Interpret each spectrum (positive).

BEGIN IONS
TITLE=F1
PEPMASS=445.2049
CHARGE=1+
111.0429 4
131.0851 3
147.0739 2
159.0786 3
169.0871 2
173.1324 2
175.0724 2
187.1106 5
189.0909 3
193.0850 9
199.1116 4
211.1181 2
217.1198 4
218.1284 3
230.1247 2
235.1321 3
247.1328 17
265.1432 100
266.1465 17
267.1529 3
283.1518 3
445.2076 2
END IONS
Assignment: C21H32O10, [M+H]+: CC(C=CC1(O)C2(C)COC1(C)CC(OC1OC(CO)C(O)C(O)C1O)C2)=CC(=O)O or an isomer (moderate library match). Compound class: Lipids and lipid-like molecules / Prenol lipids. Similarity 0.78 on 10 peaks. RT 2.5 min.
Peak assignments: 111.0429 C6H7O2+ | 187.1106 C13H15O+ | 193.0850 C11H13O3+ | 199.1116 C14H15O+ | 211.1181 C8H19O6+ | 235.1321 C14H19O3+ | 247.1328 C15H19O3+ | 265.1432 C15H21O4+ | 445.2076 C21H33O10+ precursor

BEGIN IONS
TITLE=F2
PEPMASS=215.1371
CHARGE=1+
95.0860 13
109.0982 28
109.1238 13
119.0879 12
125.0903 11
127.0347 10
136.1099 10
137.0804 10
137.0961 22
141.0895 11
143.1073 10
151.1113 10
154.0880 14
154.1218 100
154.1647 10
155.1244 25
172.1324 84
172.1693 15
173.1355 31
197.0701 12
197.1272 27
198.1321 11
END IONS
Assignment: Ion C10H19N2O3+, likely [M+H]+ of C10H18N2O3; structure open. RT 2.6 min.
Peak assignments: 95.0860 C7H11+ | 137.0961 C9H13O+ | 141.0895 C8H13O2+ | 143.1073 C8H15O2+ | 154.0880 C8H12NO2+ | 154.1218 C9H16NO+ | 172.1324 C9H18NO2+ | 197.1272 C10H17N2O2+
Candidates for C10H18N2O3 [M+H]+, with the chance of each: Dethiobiotin, CC1NC(=O)NC1CCCCCC(=O)O, p=36% | 2-[1-[(carbamoylamino)methyl]cyclohexyl]acetic acid, NC(=O)NCC1(CC(=O)O)CCCCC1, p=16% | none of these, p=48%

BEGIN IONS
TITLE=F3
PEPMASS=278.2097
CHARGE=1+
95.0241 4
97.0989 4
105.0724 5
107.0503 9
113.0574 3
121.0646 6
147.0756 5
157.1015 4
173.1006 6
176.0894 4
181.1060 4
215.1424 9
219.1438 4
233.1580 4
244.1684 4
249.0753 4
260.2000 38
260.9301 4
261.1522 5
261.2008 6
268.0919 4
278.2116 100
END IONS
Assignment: Ion C17H28NO2+, likely [M+H]+ of C17H27NO2; structure open. RT 3.2 min.
Peak assignments: 107.0503 C7H7O+ | 121.0646 C8H9O+ | 215.1424 C15H19O+ | 244.1684 C16H22NO+ | 260.2000 C17H26NO+ | 278.2116 C17H28NO2+ precursor
Candidates for C17H27NO2 [M+H]+, with the chance of each: COc1cccc(C2(O)CCCCC2CCN(C)C)c1, p=38% | none of these, p=62%

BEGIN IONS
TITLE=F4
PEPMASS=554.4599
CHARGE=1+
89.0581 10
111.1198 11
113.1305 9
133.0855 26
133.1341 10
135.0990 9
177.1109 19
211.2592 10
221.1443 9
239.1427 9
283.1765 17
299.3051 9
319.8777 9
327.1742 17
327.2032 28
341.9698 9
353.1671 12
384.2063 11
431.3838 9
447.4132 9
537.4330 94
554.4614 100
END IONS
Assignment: Composition C29H64NO8+; not identified further. This ion alone may not settle the call. RT 7.6 min.
Peak assignments: 283.1765 C12H27O7+ | 327.2032 C14H31O8+ | 537.4330 C29H61O8+ | 554.4614 C29H64NO8+ precursor

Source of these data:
Organism or sample type: Homo sapiens
Instrument: maXis
Time: Week 5
Material: skin swab, lower back
Method: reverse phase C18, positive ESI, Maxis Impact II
Clinical group: healthy
Project: Lululemon clothes study
Keywords: clothes, beauty
Accession: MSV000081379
